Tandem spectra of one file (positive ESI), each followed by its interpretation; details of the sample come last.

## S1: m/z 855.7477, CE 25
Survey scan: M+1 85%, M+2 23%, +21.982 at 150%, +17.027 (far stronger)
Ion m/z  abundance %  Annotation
855.747  100  precursor
599.506  62  C39H67O4+
95.086  18  C7H11+
543.479  16
525.469  15  C36H61O2+
81.071  14  C6H9+
261.222  14
313.275  14  C19H37O3+
109.102  11  C8H13+
573.490  9  C37H65O4+
575.506  9  C37H67O4+
837.738  9  C55H97O5+
577.522  8  C37H69O4+
83.087  8  C6H11+
-> Likely formula C55H98O6 ([M+H]+, ion C55H99O6+). Class: Glycerolipids. Elutes at 16.5 min.

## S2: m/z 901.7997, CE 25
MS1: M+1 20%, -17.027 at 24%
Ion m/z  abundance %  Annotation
601.514  100  C38H67NO4+•
602.520  96  C38H68NO4+
603.529  81  C38H69NO4+•
604.534  65  C38H70NO4+
81.071  57  C6H9+
95.086  55  C7H11+
600.510  49
577.513  45  C36H67NO4+•
605.543  34  C38H71NO4+•
576.507  31
109.102  30  C8H13+
628.533  30  C40H70NO4+
627.531  29
578.514  28
-> The ion is C56H105N2O6+. Another ion of the same compound would help confirm this. Elutes at 16.6 min.

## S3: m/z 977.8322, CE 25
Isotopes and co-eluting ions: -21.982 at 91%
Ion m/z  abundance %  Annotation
631.560  100  C43H71N2O+
630.556  86  C43H70N2O+•
81.071  65  C6H9+
122.082  64  C4H12NO3+
95.087  61  C7H11+
264.270  59  C18H34N+
629.549  44
632.563  41
109.102  36  C8H13+
93.071  32  C7H9+
121.102  28  C9H13+
83.087  25  C6H11+
79.055  25  C6H7+
628.539  25  C43H68N2O+•
-> The ion is C62H109N2O6+. Another ion of the same compound would help confirm this. Elutes at 16.6 min.

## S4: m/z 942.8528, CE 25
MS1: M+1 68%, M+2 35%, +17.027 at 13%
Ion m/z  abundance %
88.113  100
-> The ion is C60H112NO6+. Class: Glycerolipids. Elutes at 16.6 min.

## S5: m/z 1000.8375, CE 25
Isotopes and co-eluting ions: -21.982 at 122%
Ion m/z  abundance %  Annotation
95.086  100  C7H11+
625.522  100  C41H69O4+
655.569  99
81.071  93  C6H9+
653.552  81
679.569  75  C45H75O4+
131.086  69  C10H11+
91.055  67  C7H7+
119.086  61  C9H11+
93.071  61  C7H9+
121.102  56  C9H13+
109.102  56  C8H13+
105.071  52  C8H9+
133.102  52  C10H13+
-> Best ion formula, uncertain: C65H110NO6+. Elutes at 16.6 min.

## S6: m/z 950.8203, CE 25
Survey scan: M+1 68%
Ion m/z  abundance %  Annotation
601.522  100  C39H69O4+
651.538  89  C43H71O4+
653.554  63  C43H73O4+
95.086  37  C7H11+
81.071  33  C6H9+
109.102  22  C8H13+
121.102  21  C9H13+
627.538  20  C41H71O4+
315.270  19
135.118  18  C10H15+
339.291  16  C21H39O3+
83.086  14  C6H11+
603.537  14
93.071  14  C7H9+
-> triacylglycerol; TG 58:7; C61H104O6; [M+NH4]+. Elutes at 16.6 min.

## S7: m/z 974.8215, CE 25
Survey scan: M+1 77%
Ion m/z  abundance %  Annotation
629.553  100  C41H73O4+
627.537  36  C41H71O4+
95.086  32  C7H11+
81.071  30  C6H9+
93.071  21  C7H9+
121.102  20  C9H13+
91.055  20  C7H7+
653.553  20
673.522  19
109.102  19  C8H13+
119.086  19  C9H11+
131.086  18  C10H11+
133.102  17  C10H13+
79.055  16  C6H7+
-> Level 3: TG 60:9 | C63H104O6 | [M+NH4]+. Elutes at 16.6 min.

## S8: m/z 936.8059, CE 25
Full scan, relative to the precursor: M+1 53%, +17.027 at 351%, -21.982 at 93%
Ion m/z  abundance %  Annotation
591.538  100  C38H71O4+
589.522  68  C38H69O4+
95.087  33  C7H11+
649.523  28  C43H69O4+
637.523  28  C42H69O4+
81.071  27  C6H9+
109.102  19  C8H13+
83.087  17  C6H11+
121.102  17  C9H13+
97.102  14  C7H13+
135.118  14  C10H15+
93.071  11  C7H9+
119.086  10  C9H11+
327.291  10  C20H39O3+
-> Lipid: TG 57:7 (C60H102O6, [M+NH4]+). Elutes at 16.7 min.

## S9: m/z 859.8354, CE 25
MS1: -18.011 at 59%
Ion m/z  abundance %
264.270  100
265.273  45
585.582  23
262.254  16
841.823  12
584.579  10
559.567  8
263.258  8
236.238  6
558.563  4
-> Unknown. Elutes at 16.7 min.

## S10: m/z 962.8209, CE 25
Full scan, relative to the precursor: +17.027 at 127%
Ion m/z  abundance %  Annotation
617.554  100  C40H73O4+
95.087  22  C7H11+
649.522  18  C43H69O4+
81.071  17  C6H9+
663.538  16  C44H71O4+
109.102  13  C8H13+
121.102  11  C9H13+
83.087  11  C6H11+
135.118  10  C10H15+
97.102  8  C7H13+
91.055  8  C7H7+
311.238  8
93.071  8  C7H9+
102.129  7  C6H16N+
-> Lipid: TG 59:8 (C62H104O6, [M+NH4]+). Sum composition; the individual chains are not resolved. Elutes at 16.7 min.

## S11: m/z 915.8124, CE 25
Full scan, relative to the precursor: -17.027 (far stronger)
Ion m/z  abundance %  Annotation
95.086  100  C7H11+
83.086  76  C6H11+
81.071  72  C6H9+
577.511  67  C36H67NO4+•
615.527  59  C39H69NO4+•
564.507  54
565.511  54
575.500  52
592.537  48  C37H70NO4+
616.533  48  C39H70NO4+
641.544  45  C41H71NO4+•
109.102  44  C8H13+
135.117  39  C10H15+
97.102  38  C7H13+
-> The ion is C57H107N2O6+. Another ion of the same compound would help confirm this. Elutes at 16.8 min.

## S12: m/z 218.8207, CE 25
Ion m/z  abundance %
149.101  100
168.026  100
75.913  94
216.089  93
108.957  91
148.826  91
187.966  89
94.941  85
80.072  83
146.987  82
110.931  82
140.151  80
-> No confident match or formula. Elutes at 16.8 min.

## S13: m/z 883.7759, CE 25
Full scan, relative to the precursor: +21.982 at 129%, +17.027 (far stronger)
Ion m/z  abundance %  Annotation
883.778  100  precursor
627.538  48  C41H71O4+
289.254  46
601.522  39  C39H69O4+
577.521  38
95.086  26  C7H11+
81.071  21  C6H9+
109.102  17  C8H13+
345.280  15
339.291  15
865.767  15
599.506  14  C39H67O4+
313.275  14
121.102  13  C9H13+
-> Likely formula C57H102O6 ([M+H]+, ion C57H103O6+). Class: Glycerolipids. Elutes at 16.8 min.

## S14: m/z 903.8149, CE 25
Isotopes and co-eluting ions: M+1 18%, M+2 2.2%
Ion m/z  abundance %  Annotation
603.529  100  C38H69NO4+•
602.525  77
579.528  71
629.544  68  C40H71NO4+•
578.524  66
95.086  63  C7H11+
604.538  61  C38H70NO4+
81.071  52  C6H9+
628.540  50
605.545  49  C38H71NO4+•
109.102  34  C8H13+
83.086  30  C6H11+
577.518  30  C32H69N2O6+
601.519  29  C34H69N2O6+
-> The ion is C56H107N2O6+. Another ion of the same compound would help confirm this. Elutes at 16.9 min.

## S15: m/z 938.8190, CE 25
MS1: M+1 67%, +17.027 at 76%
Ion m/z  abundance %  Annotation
617.553  100  C40H73O4+
591.537  74  C38H71O4+
639.538  57  C42H71O4+
95.086  40  C7H11+
651.537  34
81.071  33  C6H9+
625.522  30
339.291  27  C21H39O3+
109.102  26  C8H13+
203.180  23
121.102  22  C9H13+
135.118  21  C10H15+
83.086  21  C6H11+
97.102  18  C7H13+
-> Level 3: TG 57:6 | C60H104O6 | [M+NH4]+. Elutes at 16.9 min.

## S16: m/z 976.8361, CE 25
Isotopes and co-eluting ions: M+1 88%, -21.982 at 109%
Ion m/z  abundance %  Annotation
631.569  100  C41H75O4+
95.086  22  C7H11+
81.071  22  C6H9+
655.568  22
649.522  22  C43H69O4+
677.552  17
109.102  14  C8H13+
121.102  14  C9H13+
203.180  13  C15H23+
629.554  12  C41H73O4+
119.086  11  C9H11+
135.117  11  C10H15+
83.086  11  C6H11+
93.071  10  C7H9+
-> Best ion formula, uncertain: C63H110NO6+. Elutes at 16.9 min.

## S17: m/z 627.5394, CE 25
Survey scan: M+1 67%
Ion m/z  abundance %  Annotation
627.537  100  precursor
95.086  16  C7H11+
81.071  14  C6H9+
121.102  11  C9H13+
109.102  9  C8H13+
93.071  9  C7H9+
135.118  8  C10H15+
83.086  7  C6H11+
107.086  6  C8H11+
97.102  6  C7H13+
163.149  5  C12H19+
265.254  5
289.254  5
79.055  5  C6H7+
-> Likely formula C41H72O5 ([M+H-H2O]+, ion C41H71O4+). Class: Glycerolipids. Elutes at 16.9 min.

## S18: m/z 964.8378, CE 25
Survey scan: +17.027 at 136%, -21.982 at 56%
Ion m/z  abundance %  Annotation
591.537  100  C38H71O4+
617.553  50  C40H73O4+
95.086  48  C7H11+
81.071  37  C6H9+
665.553  33
677.554  31  C45H73O4+
109.102  25  C8H13+
121.102  24  C9H13+
97.102  21  C7H13+
135.117  20  C10H15+
83.086  19  C6H11+
91.055  17  C7H7+
93.071  16  C7H9+
123.118  15  C9H15+
-> Lipid: TG 59:7 (C62H106O6, [M+NH4]+). Elutes at 16.9 min.

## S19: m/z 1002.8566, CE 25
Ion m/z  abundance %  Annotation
657.585  100  C43H77O4+
681.585  88  C45H77O4+
341.308  73  C21H41O3+
203.180  67  C15H23+
95.086  65  C7H11+
655.569  65  C43H75O4+
81.071  60  C6H9+
91.055  52  C7H7+
627.538  51  C41H71O4+
119.086  49  C9H11+
133.102  45  C10H13+
131.086  44  C10H11+
105.071  44  C8H9+
701.553  41
-> Level 3: TG 62:9 | C65H108O6 | [M+NH4]+. Only the total of carbons and double bonds is known. Elutes at 16.9 min.

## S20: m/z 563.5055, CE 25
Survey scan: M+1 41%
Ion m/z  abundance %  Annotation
563.505  100  precursor
95.086  21  C7H11+
81.071  14  C6H9+
83.087  12  C6H11+
109.102  12  C8H13+
97.102  8  C7H13+
85.102  8  C6H13+
121.102  7  C9H13+
135.118  6  C10H15+
123.118  6  C9H15+
111.118  5  C8H15+
239.238  4  C16H31O+
225.222  4
251.238  4
-> Likely formula C36H68O5 ([M+H-H2O]+, ion C36H67O4+). Class: Glycerolipids. Elutes at 16.9 min.

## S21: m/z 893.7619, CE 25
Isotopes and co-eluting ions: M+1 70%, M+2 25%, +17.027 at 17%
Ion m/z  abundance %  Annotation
893.760  100  precursor
611.505  6  C38H68NaO4+
589.522  3
623.503  3
591.535  3  C36H72NaO4+
613.521  3  C38H70NaO4+
593.539  2
601.522  2
95.086  2  C7H11+
81.071  2  C6H9+
592.535  2
637.517  2
625.520  2  C39H70NaO4+
603.534  2
-> Best ion formula, uncertain: C56H102NaO6+. Elutes at 17.0 min.

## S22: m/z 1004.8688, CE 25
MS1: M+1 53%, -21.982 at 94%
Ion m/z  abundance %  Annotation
705.585  100  C47H77O4+
95.086  72  C7H11+
81.071  65  C6H9+
629.554  64  C41H73O4+
603.538  48  C39H71O4+
707.601  45  C47H79O4+
121.102  43  C9H13+
122.082  43
109.102  41  C8H13+
601.522  35  C39H69O4+
135.118  33  C10H15+
655.568  31
93.071  31  C7H9+
677.554  27  C45H73O4+
-> The ion is C65H114NO6+. Class: Glycerolipids. Elutes at 17.0 min.

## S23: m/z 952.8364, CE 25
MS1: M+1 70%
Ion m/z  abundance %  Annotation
577.521  100
631.570  72  C41H75O4+
653.553  65
95.086  51  C7H11+
679.570  44  C45H75O4+
605.552  41
81.071  38  C6H9+
339.291  33  C21H39O3+
109.102  32  C8H13+
121.102  27  C9H13+
83.086  27  C6H11+
625.521  26
651.538  24  C43H71O4+
135.118  22  C10H15+
-> Level 3: TG 58:6 | C61H106O6 | [M+NH4]+. Elutes at 17.0 min.

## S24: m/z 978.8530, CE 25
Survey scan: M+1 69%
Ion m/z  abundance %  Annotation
603.538  100  C39H71O4+
679.570  71  C45H75O4+
339.291  33  C21H39O3+
95.087  32  C7H11+
81.071  28  C6H9+
121.102  21  C9H13+
135.118  19  C10H15+
109.102  18  C8H13+
629.554  17  C41H73O4+
631.570  17  C41H75O4+
83.086  16  C6H11+
265.254  16  C18H33O+
93.071  15  C7H9+
657.586  15  C43H77O4+
-> [M+NH4]+ of TG 60:7, C63H108O6 (rule-based lipid annotation). Elutes at 17.0 min.

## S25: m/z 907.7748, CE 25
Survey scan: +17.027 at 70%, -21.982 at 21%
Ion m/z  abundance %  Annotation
907.776  100  precursor
625.520  15  C39H70NaO4+
606.548  10
603.538  10
607.550  7
605.545  7
100.861  3
95.087  3  C7H11+
604.541  2
265.251  2
81.071  2  C6H9+
83.086  2  C6H11+
97.102  2  C7H13+
109.102  2  C8H13+
-> Likely formula C57H104O6 ([M+Na]+, ion C57H104NaO6+). Class: Glycerolipids. Elutes at 17.0 min.

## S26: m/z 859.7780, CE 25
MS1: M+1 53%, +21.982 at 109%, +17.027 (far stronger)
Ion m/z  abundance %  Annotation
577.522  100  C37H69O4+
603.537  62  C39H71O4+
859.778  28  precursor
95.086  23  C7H11+
265.254  17  C18H33O+
81.071  17  C6H9+
109.102  16  C8H13+
83.087  16  C6H11+
97.102  13  C7H13+
313.275  11
121.102  10  C9H13+
135.118  9  C10H15+
339.291  9  C21H39O3+
123.118  8  C9H15+
-> Likely formula C55H102O6 ([M+H]+, ion C55H103O6+). Class: Glycerolipids. Elutes at 17.0 min.

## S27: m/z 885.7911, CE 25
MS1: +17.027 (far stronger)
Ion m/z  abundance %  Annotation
603.538  100  C39H71O4+
885.791  58  precursor
95.086  21  C7H11+
81.071  18  C6H9+
265.254  18  C18H33O+
339.291  17  C21H39O3+
97.102  15  C7H13+
109.102  15  C8H13+
135.118  14  C10H15+
83.086  14  C6H11+
121.102  13  C9H13+
529.501  9
111.118  7  C8H15+
149.133  7  C11H17+
-> C57H104O6, [M+H]+: TG 54:3 or an isomer (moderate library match). Class: triacylglycerol. Elutes at 17.1 min.

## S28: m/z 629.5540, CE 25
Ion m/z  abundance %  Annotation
629.553  100  precursor
95.086  17  C7H11+
81.071  14  C6H9+
109.102  10  C8H13+
83.086  8  C6H11+
97.102  7  C7H13+
121.102  7  C9H13+
135.118  6  C10H15+
123.118  6  C9H15+
339.291  6
93.071  4  C7H9+
107.086  4  C8H11+
265.253  4
149.133  3  C11H17+
-> Best ion formula, uncertain: C41H73O4+. Elutes at 17.1 min.

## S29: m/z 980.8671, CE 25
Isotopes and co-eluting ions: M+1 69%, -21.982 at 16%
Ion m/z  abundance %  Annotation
681.585  100  C45H77O4+
603.538  60  C39H71O4+
631.569  50  C41H75O4+
653.553  36
95.086  34  C7H11+
81.071  28  C6H9+
121.102  21  C9H13+
109.102  19  C8H13+
634.589  19
265.254  17
83.086  17  C6H11+
135.118  16  C10H15+
343.301  16  C24H39O+
339.291  15
-> Lipid: TG 60:6 (C63H110O6, [M+NH4]+). Elutes at 17.2 min.

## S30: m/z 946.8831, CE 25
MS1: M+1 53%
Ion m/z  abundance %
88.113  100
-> The ion is C60H116NO6+. Class: Glycerolipids. Elutes at 17.2 min.

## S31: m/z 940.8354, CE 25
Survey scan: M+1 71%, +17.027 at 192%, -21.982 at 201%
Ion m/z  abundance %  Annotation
619.569  100  C40H75O4+
203.180  31  C15H23+
625.522  20  C41H69O4+
641.553  20  C42H73O4+
269.228  19  C20H29+
355.322  17  C22H43O3+
287.238  16
339.291  16
95.086  16  C7H11+
81.071  14  C6H9+
119.086  13  C9H11+
133.102  11  C10H13+
91.055  10  C7H7+
105.071  10  C8H9+
-> Likely formula C60H106O6 ([M+NH4]+, ion C60H110NO6+). Class: Glycerolipids. Elutes at 17.2 min.

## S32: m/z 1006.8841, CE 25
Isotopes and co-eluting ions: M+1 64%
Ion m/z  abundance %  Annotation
707.601  100  C47H79O4+
631.569  94  C41H75O4+
95.086  53  C7H11+
679.570  50  C45H75O4+
603.537  45
81.071  45  C6H9+
657.584  36
121.102  33  C9H13+
651.538  33  C43H71O4+
109.102  31  C8H13+
135.117  31  C10H15+
339.292  25  C21H39O3+
659.601  25  C43H79O4+
709.616  24  C47H81O4+
-> Level 3: TG 62:7 | C65H112O6 | [M+NH4]+. Only the total of carbons and double bonds is known. Elutes at 17.2 min.

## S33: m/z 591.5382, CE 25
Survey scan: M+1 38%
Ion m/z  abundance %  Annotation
591.537  100  precursor
95.086  15  C7H11+
81.071  11  C6H9+
83.087  10  C6H11+
109.102  10  C8H13+
97.102  9  C7H13+
85.102  7  C6H13+
265.254  5  C18H33O+
123.118  5  C9H15+
135.118  5  C10H15+
121.102  4  C9H13+
111.118  4  C8H15+
253.254  4  C17H33O+
137.134  3  C10H17+
-> The ion is C38H71O4+. Class: Glycerolipids. Elutes at 17.2 min.

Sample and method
MS platform: Thermo Q Exactive Plus Orbitrap
Run type: pooled QC
Method: positive mode, reversed phase C18
Sample: chromatography: Reversed phase; ACQUITY UPLC CSH C18 (100 x 2.1mm,1.7um); material: Liver
Dataset: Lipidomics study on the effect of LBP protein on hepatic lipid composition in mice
